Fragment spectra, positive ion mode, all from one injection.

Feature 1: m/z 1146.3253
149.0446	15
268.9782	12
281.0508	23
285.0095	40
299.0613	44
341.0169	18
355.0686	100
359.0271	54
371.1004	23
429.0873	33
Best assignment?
No annotation. tR 12.8 min.

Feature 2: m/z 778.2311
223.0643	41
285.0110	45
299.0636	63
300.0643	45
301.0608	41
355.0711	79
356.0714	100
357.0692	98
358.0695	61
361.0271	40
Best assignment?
No annotation. tR 12.8 min.

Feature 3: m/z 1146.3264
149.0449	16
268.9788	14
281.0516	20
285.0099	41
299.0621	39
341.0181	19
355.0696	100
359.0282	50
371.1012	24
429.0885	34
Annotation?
Unknown. tR 12.9 min.

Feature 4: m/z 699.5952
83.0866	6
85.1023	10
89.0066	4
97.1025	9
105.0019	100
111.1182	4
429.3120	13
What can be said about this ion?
No annotation. tR 13.0 min.

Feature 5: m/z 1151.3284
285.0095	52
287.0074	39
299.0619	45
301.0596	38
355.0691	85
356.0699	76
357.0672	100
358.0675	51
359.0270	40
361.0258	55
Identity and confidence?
No confident match or formula. tR 13.0 min.

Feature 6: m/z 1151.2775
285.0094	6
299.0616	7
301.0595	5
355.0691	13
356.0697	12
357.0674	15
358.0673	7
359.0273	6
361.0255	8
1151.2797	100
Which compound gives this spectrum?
Unknown. tR 13.0 min.

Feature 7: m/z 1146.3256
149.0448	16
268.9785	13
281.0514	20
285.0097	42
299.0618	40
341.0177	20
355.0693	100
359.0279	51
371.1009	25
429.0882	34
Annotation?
Unassigned. tR 13.0 min.

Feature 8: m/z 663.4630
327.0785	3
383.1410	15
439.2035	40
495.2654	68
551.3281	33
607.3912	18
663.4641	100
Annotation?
Unknown. tR 13.1 min.

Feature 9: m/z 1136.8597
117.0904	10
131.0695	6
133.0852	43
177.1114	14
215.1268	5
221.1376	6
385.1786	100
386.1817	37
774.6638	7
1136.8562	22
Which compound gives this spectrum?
Unknown. tR 13.1 min.

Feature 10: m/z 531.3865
73.0284	12	C3H5O2+
89.0596	76
133.0858	30
151.0964	100	C6H15O4+
Identity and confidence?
Likely formula C27H56O8 ([M+Na]+, ion C27H56NaO8+). Another ion of the same compound would help confirm this. tR 13.1 min.

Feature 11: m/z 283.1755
64.9774	9
70.9100	5
89.0596	100	C4H9O2+ loss of C8H18O5
133.0860	21	C6H13O3+ loss of C6H14O4
154.9111	5
225.2854	6
Annotation?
Ion formula C12H27O7+; adduct and structure open. Likely class: Organooxygen compounds. May be an in-source fragment. tR 13.1 min.

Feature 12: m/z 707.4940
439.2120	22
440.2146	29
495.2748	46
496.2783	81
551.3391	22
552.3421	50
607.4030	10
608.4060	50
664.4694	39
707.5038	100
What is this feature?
No confident match or formula. tR 13.1 min.

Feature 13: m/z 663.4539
327.0779	5
383.1407	20	C22H24O4P+
439.2031	50	C26H32O4P+
495.2652	100	C30H40O4P+ loss of C12H24
551.3275	47	C34H48O4P+ loss of C8H16
607.3904	29	C38H56O4P+ loss of C4H8
663.4564	12	C42H64O4P+ (precursor)
What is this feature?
[M+H]+, C42H63O4P, CC(C)(C)c1ccc(OP(=O)(Oc2ccc(C(C)(C)C)cc2C(C)(C)C)Oc2ccc(C(C)(C)C)cc2C(C)(C)C)c(C(C)(C)C)c1, Tris(2,4-di-tert-butylphenyl)phosphate [level 2] Regioisomers cannot be ruled out by MS2. tR 13.1 min.

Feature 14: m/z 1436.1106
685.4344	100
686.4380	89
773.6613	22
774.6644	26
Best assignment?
No annotation. tR 13.2 min.

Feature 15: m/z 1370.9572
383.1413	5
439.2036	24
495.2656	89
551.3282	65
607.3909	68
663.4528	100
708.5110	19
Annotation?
No annotation. tR 13.2 min.

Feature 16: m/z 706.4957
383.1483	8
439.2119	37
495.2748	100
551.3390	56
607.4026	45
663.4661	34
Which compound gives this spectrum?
No confident match or formula. tR 13.2 min.

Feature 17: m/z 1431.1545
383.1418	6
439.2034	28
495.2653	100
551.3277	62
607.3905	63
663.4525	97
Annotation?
Not annotated. tR 13.2 min.

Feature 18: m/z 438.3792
89.0595	100
133.0858	60
151.0963	5	C6H15O4+
177.1121	7
195.1227	7	C8H19O5+
239.1490	64	C10H23O6+ loss of C13H29N
Identity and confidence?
Likely formula C23H48O6 ([M+NH4]+, ion C23H52NO6+). tR 13.2 min.
Ranked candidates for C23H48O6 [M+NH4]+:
- 2-[2-[2-[2-(2-tridecoxyethoxy)ethoxy]ethoxy]ethoxy]ethanol, CCCCCCCCCCCCCOCCOCCOCCOCCOCCO: 0.13
- CCCCCCCCCCCC(C)OCCOCCOCCOCCOCCO (in silico): 0.08
- CCCCCCCC(CCCCC)OCCOCCOCCOCCOCCO: 0.03
- none of these: 0.76

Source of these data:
Source: Escherichia coli
Instrument: Orbitrap ID-X
Extract: butanol
Method: Orbitrap ID-X LC-MS/MS
Study: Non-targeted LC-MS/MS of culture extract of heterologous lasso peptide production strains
